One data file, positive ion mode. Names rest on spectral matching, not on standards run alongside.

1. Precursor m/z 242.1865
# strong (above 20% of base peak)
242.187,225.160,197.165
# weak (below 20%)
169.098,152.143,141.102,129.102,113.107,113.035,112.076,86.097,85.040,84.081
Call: C12H24N3O2+; most likely C12H23N3O2 as [M+H]+. No structure assigned. Estimated probability 0.74. Elutes at 48 s.
Structure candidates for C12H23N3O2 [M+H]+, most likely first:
- 3-(4-aminobutyl)-6-(2-methylpropyl)piperazine-2,5-dione, CC(C)CC1NC(=O)C(CCCCN)NC1=O: 0.40
- 3-(4-aminobutyl)-6-[(2S)-butan-2-yl]piperazine-2,5-dione, CCC(C)C1NC(=O)C(CCCCN)NC1=O (in silico): 0.10
- other: 0.50
Annotated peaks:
- m/z 84.081 C5H10N+ (loss of C7H14N2O2)
- m/z 85.040 C3H5N2O+ (loss of C9H19NO)
- m/z 86.097 C5H12N+ (loss of C7H12N2O2)
- m/z 112.076 C6H10NO+ (loss of C6H14N2O)
- m/z 113.035 C4H5N2O2+ (loss of C8H19N)
- m/z 113.107 C6H13N2+ (loss of C6H11NO2)
- m/z 129.102 C6H13N2O+ (loss of C6H11NO)
- m/z 141.102 C7H13N2O+ (loss of C5H11NO)
- m/z 169.098 C8H13N2O2+ (loss of C4H11N)
- m/z 197.165 C11H21N2O+ (loss of CH3NO)
- m/z 225.160 C12H21N2O2+ (loss of NH3)
- m/z 242.187 C12H24N3O2+ precursor

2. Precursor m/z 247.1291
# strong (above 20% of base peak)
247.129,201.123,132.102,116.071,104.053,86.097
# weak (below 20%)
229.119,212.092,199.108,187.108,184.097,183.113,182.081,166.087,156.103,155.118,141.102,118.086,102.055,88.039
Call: C10H19N2O5+; most likely C10H18N2O5 as [M+H]+. No structure assigned. Estimated probability 0.90. Elutes at 48 s.
Structure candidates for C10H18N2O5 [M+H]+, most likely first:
- beta-Aspartylleucine, CC(C)CC(NC(=O)CC(N)C(=O)O)C(=O)O: 0.43
- Asp-Ile, CCC(C)C(NC(=O)C(N)CC(=O)O)C(=O)O: 0.03
- other: 0.54
Annotated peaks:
- m/z 86.097 C5H12N+ (loss of C5H7NO5)
- m/z 88.039 C3H6NO2+ (loss of C7H13NO3)
- m/z 116.071 C5H10NO2+ (loss of C5H9NO3)
- m/z 118.086 C5H12NO2+ (loss of C5H7NO3)
- m/z 132.102 C6H14NO2+ (loss of C4H5NO3)
- m/z 141.102 C7H13N2O+ (loss of C3H6O4)
- m/z 155.118 C8H15N2O+ (loss of C2H4O4)
- m/z 166.087 C9H12NO2+ (loss of CH7NO3)
- m/z 183.113 C9H15N2O2+ (loss of CH2O2 + H2O)
- m/z 184.097 C9H14NO3+ (loss of CH5NO2)
- m/z 199.108 C9H15N2O3+ (loss of CH4O2)
- m/z 201.123 C9H17N2O3+ (loss of CH2O2)
- m/z 212.092 C10H14NO4+ (loss of H2O + NH3)
- m/z 229.119 C10H17N2O4+ (loss of H2O)
- m/z 247.129 C10H19N2O5+ precursor

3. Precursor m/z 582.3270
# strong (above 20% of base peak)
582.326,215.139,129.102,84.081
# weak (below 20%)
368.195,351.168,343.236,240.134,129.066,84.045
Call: C26H44N7O8+; most likely C26H43N7O8 as [M+H]+. No structure assigned. Likely class: Polypeptides. Estimated probability 0.93. Elutes at 48 s.
Structure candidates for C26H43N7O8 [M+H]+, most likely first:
- CC(C)C(NC(=O)C1CCCN1C(=O)C(CCCCN)NC(=O)C(CCC(N)=O)NC(=O)C1CCC(=O)N1)C(=O)O (in silico): 0.21
- other: 0.79
Annotated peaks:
- m/z 84.081 C5H10N+
- m/z 129.066 C5H9N2O2+
- m/z 129.102 C6H13N2O+
- m/z 215.139 C10H19N2O3+
- m/z 240.134 C11H18N3O3+
- m/z 582.326 C26H44N7O8+ precursor

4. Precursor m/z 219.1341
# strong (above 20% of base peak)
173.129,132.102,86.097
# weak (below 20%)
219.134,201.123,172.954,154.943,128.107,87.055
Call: [M+H]+ of Serylleucine (C9H18N2O4); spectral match. CC(C)CC(NC(=O)C(N)CO)C(=O)O Regioisomers cannot be ruled out by MS2. Compound class: Carboxylic acids and derivatives. Elutes at 49 s.
Annotated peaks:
- m/z 86.097 C5H12N+ (loss of C4H7NO4)
- m/z 87.055 C3H7N2O+ (loss of C6H12O3)
- m/z 132.102 C6H14NO2+ (loss of C3H5NO2)
- m/z 173.129 C8H17N2O2+ (loss of CH2O2)
- m/z 201.123 C9H17N2O3+ (loss of H2O)
- m/z 219.134 C9H19N2O4+ precursor

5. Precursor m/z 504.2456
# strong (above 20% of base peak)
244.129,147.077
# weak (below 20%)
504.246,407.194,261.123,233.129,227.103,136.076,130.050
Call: Composition C24H34N5O7+; not identified further. Likely class: Polypeptides. Estimated probability 1.00. Elutes at 50 s.
Annotated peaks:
- m/z 130.050 C5H8NO3+
- m/z 136.076 C8H10NO+
- m/z 147.077 C5H11N2O3+
- m/z 227.103 C10H15N2O4+
- m/z 233.129 C13H17N2O2+
- m/z 244.129 C10H18N3O4+
- m/z 261.123 C14H17N2O3+
- m/z 504.246 C24H34N5O7+ precursor

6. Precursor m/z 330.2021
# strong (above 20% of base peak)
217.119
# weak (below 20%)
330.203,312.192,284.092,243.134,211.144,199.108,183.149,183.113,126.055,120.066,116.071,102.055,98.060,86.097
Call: Composition C15H28N3O5+; not identified further. Possibly formed in the source. Estimated probability 1.00. Elutes at 53 s.
Annotated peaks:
- m/z 86.097 C5H12N+
- m/z 102.055 C4H8NO2+
- m/z 120.066 C4H10NO3+
- m/z 183.113 C9H15N2O2+ (loss of C6H13NO3)
- m/z 183.149 C10H19N2O+ (loss of C5H9NO4)
- m/z 199.108 C9H15N2O3+ (loss of C6H13NO2)
- m/z 211.144 C11H19N2O2+ (loss of C4H9NO3)
- m/z 217.119 C9H17N2O4+ (loss of C6H11NO)
- m/z 330.203 C15H28N3O5+ precursor

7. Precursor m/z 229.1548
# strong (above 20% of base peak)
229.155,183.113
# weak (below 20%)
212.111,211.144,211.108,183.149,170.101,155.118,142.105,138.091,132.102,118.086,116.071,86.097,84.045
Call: Composition C11H21N2O3+; not identified further. Likely class: Carboxylic acids and derivatives. Possibly formed in the source. Estimated probability 0.99. Elutes at 51 s.
Annotated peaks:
- m/z 84.045 C4H6NO+ (loss of C7H15NO2)
- m/z 86.097 C5H12N+ (loss of C6H9NO3)
- m/z 116.071 C5H10NO2+ (loss of C6H11NO)
- m/z 118.086 C5H12NO2+ (loss of C6H9NO)
- m/z 132.102 C6H14NO2+ (loss of C5H7NO)
- m/z 138.091 C8H12NO+ (loss of C3H9NO2)
- m/z 155.118 C8H15N2O+ (loss of C3H6O2)
- m/z 183.113 C9H15N2O2+ (loss of C2H6O)
- m/z 183.149 C10H19N2O+ (loss of CH2O2)
- m/z 229.155 C11H21N2O3+ precursor

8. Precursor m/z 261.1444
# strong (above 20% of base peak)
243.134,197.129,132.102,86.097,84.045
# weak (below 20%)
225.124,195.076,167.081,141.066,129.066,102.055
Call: C11H21N2O5+; most likely C11H20N2O5 as [M+H]+. No structure assigned. Likely class: Carboxylic acids and derivatives. Estimated probability 0.98. Elutes at 49 s.
Structure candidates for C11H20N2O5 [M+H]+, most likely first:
- Glu-Leu, CC(C)CC(NC(=O)C(N)CCC(=O)O)C(=O)O: 0.50
- glutamylisoleucine, CCC(C)C(NC(=O)C(N)CCC(=O)O)C(=O)O: 0.04
- other: 0.46
Annotated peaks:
- m/z 84.045 C4H6NO+ (loss of C7H15NO4)
- m/z 86.097 C5H12N+ (loss of C6H9NO5)
- m/z 102.055 C4H8NO2+ (loss of C7H13NO3)
- m/z 129.066 C5H9N2O2+ (loss of C6H12O3)
- m/z 132.102 C6H14NO2+ (loss of C5H7NO3)
- m/z 141.066 C6H9N2O2+ (loss of C5H12O3)
- m/z 197.129 C10H17N2O2+ (loss of CH2O2 + H2O)
- m/z 225.124 C11H17N2O3+ (loss of 2 H2O)
- m/z 243.134 C11H19N2O4+ (loss of H2O)

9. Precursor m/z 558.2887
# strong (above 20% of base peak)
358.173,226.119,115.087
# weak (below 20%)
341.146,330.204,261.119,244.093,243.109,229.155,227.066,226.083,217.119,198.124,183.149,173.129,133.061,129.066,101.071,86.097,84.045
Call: C23H40N7O9+; most likely C23H39N7O9 as [M+H]+. No structure assigned. Likely class: Polypeptides. Estimated probability 1.00. Elutes at 51 s.
Structure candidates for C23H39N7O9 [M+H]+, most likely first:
- CC(C)CC(NC(=O)C(N)CO)C(=O)N1CCCC1C(=O)NC(CCC(N)=O)C(=O)NC(CC(N)=O)C(=O)O: 0.16
- CCC(C)C(NC(=O)C(N)CO)C(=O)N1CCCC1C(=O)NC(CCC(N)=O)C(=O)NC(CC(N)=O)C(=O)O (in silico): 0.09
- other: 0.75
Annotated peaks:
- m/z 115.087 C5H11N2O+
- m/z 173.129 C8H17N2O2+
- m/z 198.124 C9H16N3O2+
- m/z 226.119 C10H16N3O3+
- m/z 227.066 C9H11N2O5+
- m/z 229.155 C11H21N2O3+
- m/z 243.109 C9H15N4O4+
- m/z 244.093 C9H14N3O5+
- m/z 261.119 C9H17N4O5+
- m/z 341.146 C14H21N4O6+
- m/z 358.173 C14H24N5O6+

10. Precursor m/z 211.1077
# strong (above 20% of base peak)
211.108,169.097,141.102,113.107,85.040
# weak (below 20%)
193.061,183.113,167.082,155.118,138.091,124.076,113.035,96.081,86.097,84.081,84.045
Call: Composition C10H15N2O3+; not identified further. Likely class: Carboxylic acids and derivatives. Estimated probability 0.94. Elutes at 50 s.
Annotated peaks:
- m/z 84.045 C4H6NO+ (loss of C6H9NO2)
- m/z 85.040 C3H5N2O+ (loss of C7H10O2)
- m/z 96.081 C6H10N+ (loss of C4H5NO3)
- m/z 113.035 C4H5N2O2+ (loss of C6H10O)
- m/z 113.107 C6H13N2+ (loss of C4H2O3)
- m/z 141.102 C7H13N2O+ (loss of C3H2O2)
- m/z 169.097 C8H13N2O2+ (loss of C2H2O)
- m/z 183.113 C9H15N2O2+ (loss of CO)
- m/z 211.108 C10H15N2O3+ precursor

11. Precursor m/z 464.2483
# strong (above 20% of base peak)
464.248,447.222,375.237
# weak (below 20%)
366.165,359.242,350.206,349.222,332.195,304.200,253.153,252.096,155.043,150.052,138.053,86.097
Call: C20H35N5NaO6+; most likely C20H35N5O6 as [M+Na]+. No structure assigned. Estimated probability 0.98. Elutes at 49 s.
Structure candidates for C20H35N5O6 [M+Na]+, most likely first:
- CC(C)CC(N)C(=O)NC(C(=O)N1CCCC1C(=O)NC(CC(N)=O)C(=O)O)C(C)C (in silico): 0.13
- CCC(C)C(N)C(=O)NC(C(=O)N1CCCC1C(=O)NC(CC(N)=O)C(=O)O)C(C)C (in silico): 0.03
- other: 0.84
Annotated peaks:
- m/z 86.097 C5H12N+
- m/z 138.053 C5H9NNaO2+
- m/z 155.043 C4H8N2NaO3+
- m/z 252.096 C9H15N3NaO4+
- m/z 253.153 C11H22N2NaO3+
- m/z 304.200 C15H27N3NaO2+ (loss of C5H8N2O4)
- m/z 349.222 C16H30N4NaO3+ (loss of C4H5NO3)
- m/z 350.206 C16H29N3NaO4+ (loss of C4H6N2O2)
- m/z 375.237 C18H32N4NaO3+ (loss of C2H3NO3)
- m/z 447.222 C20H32N4NaO6+ (loss of NH3)
- m/z 464.248 C20H35N5NaO6+ precursor

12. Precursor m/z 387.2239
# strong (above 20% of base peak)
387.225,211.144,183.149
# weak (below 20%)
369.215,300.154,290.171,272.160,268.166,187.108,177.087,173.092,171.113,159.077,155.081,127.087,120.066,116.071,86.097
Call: C17H31N4O6+; most likely C17H30N4O6 as [M+H]+. No structure assigned. Likely class: Polypeptides. Estimated probability 0.99. Elutes at 51 s.
Structure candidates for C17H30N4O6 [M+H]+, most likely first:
- CC(C)CC(NC(=O)C1CCCN1)C(=O)NCC(=O)NC(C(=O)O)C(C)O (in silico): 0.13
- CCC(C)C(NC(=O)C1CCCN1)C(=O)NCC(=O)NC(C(=O)O)C(C)O (in silico): 0.07
- other: 0.80
Annotated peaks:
- m/z 86.097 C5H12N+
- m/z 120.066 C4H10NO3+
- m/z 127.087 C6H11N2O+
- m/z 155.081 C7H11N2O2+
- m/z 159.077 C6H11N2O3+
- m/z 177.087 C6H13N2O4+
- m/z 183.149 C10H19N2O+
- m/z 187.108 C8H15N2O3+
- m/z 211.144 C11H19N2O2+ (loss of C6H12N2O4)
- m/z 268.166 C13H22N3O3+ (loss of C4H9NO3)
- m/z 272.160 C12H22N3O4+ (loss of C5H9NO2)
- m/z 290.171 C12H24N3O5+ (loss of C5H7NO)
- m/z 369.215 C17H29N4O5+ (loss of H2O)
- m/z 387.225 C17H31N4O6+ precursor

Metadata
Listed for the study as a whole: Pseudomonas, Bacillus
MS platform: Q Exactive
Time: 96 h
Medium: LB agar
Project: Pseud Bac timecourse 2
